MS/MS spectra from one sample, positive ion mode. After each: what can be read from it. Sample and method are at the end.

dict(Title=1, Precursor=729.5908, Z="1+", mz=[184.0743, 284.2947, 361.2727, 362.2784, 550.5615, 568.5664, 726.5359, 727.4863, 727.9759, 729.5871], intensity=[100, 16, 12, 27, 17, 36, 35, 30, 14, 34], assignment=["C5H15NO4P+", "C18H38NO+", "C23H37O3+", "", "", "C36H74NO3+", "", "", "", "C41H82N2O6P+ precursor"])
Call: Lipid: SM 36:2;O2 (C41H81N2O6P, [M+H]+). Sum composition; the individual chains are not resolved. RT = 11.9 min

dict(Title=2, Precursor=792.5526, Z="1+", mz=[354.2861, 651.5359, 652.5402, 653.5470, 667.5209, 747.4796, 789.5396, 790.0699, 790.5225, 792.5587], intensity=[10, 100, 44, 9, 7, 11, 10, 8, 9, 84], assignment=["", "C43H71O4+", "", "", "C43H72O3P+", "", "", "", "", "C45H79NO8P+ precursor"])
Call: phosphatidylethanolamine; PE 40:6; C45H78NO8P; [M+H]+. RT = 14.1 min

dict(Title=3, Precursor=764.5222, Z="1+", mz=[164.0060, 175.1461, 184.0769, 330.2811, 337.2762, 623.4445, 623.4996, 624.5031, 625.5133, 764.5131], intensity=[13, 11, 32, 10, 33, 12, 100, 38, 11, 71], assignment=["", "", "C12H10NO+", "C22H36NO+", "", "C36H64O6P+", "", "", "", ""])
Call: Precursor ion composition C43H75NO8P+; no structure assigned. RT = 10.4 min

dict(Title=4, Precursor=800.6630, Z="1+", mz=[252.2718, 264.2697, 265.2719, 282.2856, 602.5890, 620.6007, 621.6039, 782.6538, 783.6542, 784.6547], intensity=[20, 100, 29, 11, 21, 35, 16, 88, 33, 11], assignment=["", "C18H34N+", "", "", "C40H76NO2+", "C40H78NO3+", "", "C46H88NO8+ (loss of H2O)", "", ""])
Call: Ion C46H90NO9+, likely [M+H]+ of C46H89NO9; structure open. RT = 13.2 min

dict(Title=5, Precursor=814.5360, Z="1+", mz=[120.9673, 164.0089, 184.0734, 651.5341, 652.5402, 673.5179, 674.5222, 771.4908, 772.4971, 814.5373], intensity=[6, 24, 5, 9, 5, 42, 20, 23, 10, 100], assignment=["", "C2H8NNaO4P+", "", "", "", "", "", "C43H73NaO8P+ (loss of C2H5N)", "", "C45H78NNaO8P+ precursor"])
Call: Ion formula C45H78NNaO8P+; adduct and structure open. Likely class: Glycerophospholipids. RT = 14.6 min

dict(Title=6, Precursor=564.5362, Z="1+", mz=[250.2531, 262.2537, 263.2574, 280.2633, 281.2687, 528.5167, 546.5244, 547.5283, 548.5339, 561.3297], intensity=[10, 100, 22, 16, 4, 5, 77, 22, 6, 3], assignment=["C17H32N+", "C18H32N+", "", "C18H34NO+", "", "C36H66NO+ (loss of 2 H2O)", "C36H68NO2+ (loss of H2O)", "", "", ""])
Call: Ion C36H70NO3+, likely [M+H]+ of C36H69NO3; structure open. Likely class: Sphingolipids. RT = 12.2 min

dict(Title=7, Precursor=740.5227, Z="1+", mz=[185.1345, 238.8625, 313.2744, 599.4311, 599.5068, 600.5098, 601.5010, 737.4552, 737.5059, 740.5215], intensity=[5, 6, 30, 7, 100, 40, 6, 9, 10, 84], assignment=["", "", "C19H37O3+", "", "C39H67O4+", "", "", "", "", "C41H75NO8P+ precursor"])
Call: Level 3: PE 36:4 | C41H74NO8P | [M+H]+. RT = 11.1 min

dict(Title=8, Precursor=792.5531, Z="1+", mz=[107.0900, 354.2767, 651.4592, 651.5349, 652.5383, 653.5312, 654.5698, 747.4932, 789.5857, 792.5527], intensity=[5, 6, 5, 100, 25, 5, 4, 4, 4, 57], assignment=["", "C17H41NO4P+", "", "C43H71O4+", "", "", "", "C43H72O8P+ (loss of C2H7N)", "", "C45H79NO8P+ precursor"])
Call: PE 40:6, C45H78NO8P, [M+H]+; phosphatidylethanolamine by its class-specific fragments. RT = 12.8 min

dict(Title=9, Precursor=766.5371, Z="1+", mz=[123.1173, 167.9813, 226.0238, 623.5073, 625.5207, 626.5245, 763.0203, 763.4766, 764.5312, 766.5359], intensity=[16, 19, 14, 13, 100, 36, 19, 17, 35, 72], assignment=["C9H15+", "", "", "C41H67O4+", "C41H69O4+", "", "", "", "", "C43H77NO8P+ precursor"])
Call: Level 3: PE 38:5 | C43H76NO8P | [M+H]+. RT = 11.8 min

dict(Title=10, Precursor=742.5393, Z="1+", mz=[164.0089, 265.2504, 279.2738, 599.4986, 601.5192, 602.5189, 703.4717, 704.4738, 740.5173, 742.5437], intensity=[20, 13, 18, 18, 100, 55, 33, 17, 12, 43], assignment=["", "", "", "", "C39H69O4+", "", "", "", "", "C41H77NO8P+ precursor"])
Call: phosphatidylethanolamine; PE 36:3; C41H76NO8P; [M+H]+. RT = 11.8 min

dict(Title=11, Precursor=806.5665, Z="1+", mz=[125.0004, 184.0746, 185.0786, 262.2584, 264.2691, 265.2746, 630.6293, 792.6680, 806.5693], intensity=[4, 100, 4, 2, 16, 2, 4, 6, 30], assignment=["C2H6O4P+", "C5H15NO4P+", "", "", "C18H34N+", "", "", "", "C46H81NO8P+ precursor"])
Call: Ion C46H81NO8P+, likely [M+H]+ of C46H80NO8P; structure open. Likely class: Glycerophospholipids. RT = 13.7 min

dict(Title=12, Precursor=724.5276, Z="1+", mz=[203.1796, 279.2692, 361.2740, 362.2791, 364.2614, 365.2647, 484.2861, 583.5078, 584.5119, 724.5277], intensity=[6, 7, 72, 16, 30, 7, 9, 26, 11, 100], assignment=["C15H23+", "C19H35O+", "C23H37O3+", "", "C18H39NO4P+", "", "", "C39H67O3+", "", "C41H75NO7P+ precursor"])
Call: Ion formula C41H75NO7P+; adduct and structure open. Likely class: Glycerophospholipids. RT = 11.8 min

dict(Title=13, Precursor=782.6498, Z="1+", mz=[252.2678, 264.2704, 265.2738, 282.2821, 602.5847, 764.6414, 765.6445, 778.6072, 779.6213, 780.6229], intensity=[12, 100, 15, 10, 21, 45, 16, 18, 36, 11], assignment=["C17H34N+", "C18H34N+", "", "", "", "C46H86NO7+ (loss of H2O)", "", "", "", ""])
Call: [M+H]+ of HexCer 18:1;O2/22:1, C46H87NO8 (rule-based lipid annotation). RT = 12.5 min

dict(Title=14, Precursor=566.5516, Z="1+", mz=[252.2696, 264.2704, 265.2740, 266.2749, 282.2811, 530.5311, 548.4628, 548.5418, 549.5407, 550.5497], intensity=[14, 100, 26, 2, 14, 5, 2, 57, 20, 5], assignment=["C17H34N+", "C18H34N+", "", "", "", "C36H68NO+ (loss of 2 H2O)", "", "C36H70NO2+ (loss of H2O)", "", ""])
Call: Lipid: Cer 18:1;O2/18:0 (C36H71NO3, [M+H]+). RT = 13.1 min

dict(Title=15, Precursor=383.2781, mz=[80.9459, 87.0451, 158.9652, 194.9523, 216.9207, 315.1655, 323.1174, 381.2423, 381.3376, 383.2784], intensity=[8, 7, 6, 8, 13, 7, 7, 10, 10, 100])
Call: Not annotated. RT = 13.7 min

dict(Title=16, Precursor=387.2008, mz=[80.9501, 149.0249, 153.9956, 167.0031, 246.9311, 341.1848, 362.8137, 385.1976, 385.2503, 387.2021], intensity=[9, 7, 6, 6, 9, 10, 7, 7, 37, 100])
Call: Not annotated. RT = 11.8 min

dict(Title=17, Precursor=124.0872, Z="1+", mz=[83.0597, 107.0867, 116.9694, 124.0871], intensity=[2, 1, 1, 100], assignment=["C4H7N2+ (loss of C2H3N)", "", "", "C6H10N3+ precursor"])
Call: Ion formula C6H10N3+; adduct and structure open. RT = 14.5 min

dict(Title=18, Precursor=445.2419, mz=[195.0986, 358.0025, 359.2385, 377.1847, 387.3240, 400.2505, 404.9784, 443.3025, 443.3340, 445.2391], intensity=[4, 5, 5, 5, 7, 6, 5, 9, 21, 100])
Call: No annotation. RT = 12.3 min

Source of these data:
Organism or sample type: Mus musculus
MS platform: Bruker impact HD (Q-TOF)
Preparation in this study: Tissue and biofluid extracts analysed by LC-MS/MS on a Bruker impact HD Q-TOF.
Material: maternal brain
Time: embryonic day 17.5
Treatment: saline (vehicle control)
Study: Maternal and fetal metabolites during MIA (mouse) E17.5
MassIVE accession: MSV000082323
